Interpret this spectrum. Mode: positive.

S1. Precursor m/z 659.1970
strong (>30%): 81.0342 [C5H5O+] 91.0548 [C7H7+] 109.0288 [C6H5O2+] 117.0701 [C9H9+] 127.0392 [C6H7O3+] 161.0598 [C10H9O2+]
medium (5-30%): 53.0395 [C4H5+] 69.0343 [C4H5O+] 85.0290 [C4H5O2+] 97.0289 [C5H5O2+] 99.0446 [C5H7O2+] 115.0546 [C9H7+] 119.0494 [C8H7O+] 133.0649 [C9H9O+] 143.0494 [C10H7O+] 145.0649 [C10H9O+] 169.0498 [C8H9O4+] 171.0441 [C11H7O2+] 179.0710 [C10H11O3+] 187.0600 [C8H11O5+] 189.0547 [C11H9O3+] 209.0598 [C14H9O2+] 223.0751 [C15H11O2+] 227.0695 229.0706 [C10H13O6+] 251.0703 [C16H11O3+] 269.0805 287.0915 [C16H15O5+] 315.0848
weak (<5%): 181.0650 [C13H9O+] 183.0809 [C13H11O+] 195.0802 [C14H11O+] 375.1077 [C19H19O8+]
Call: Tentative composition C32H35O15+. Energy setting: 27.5.

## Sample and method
Study organism: Arundina graminifolia
Acquired on: Q Exactive
Data set: Reference metabolome of Arundina graminifolia, several tissues, redundant spectra removed
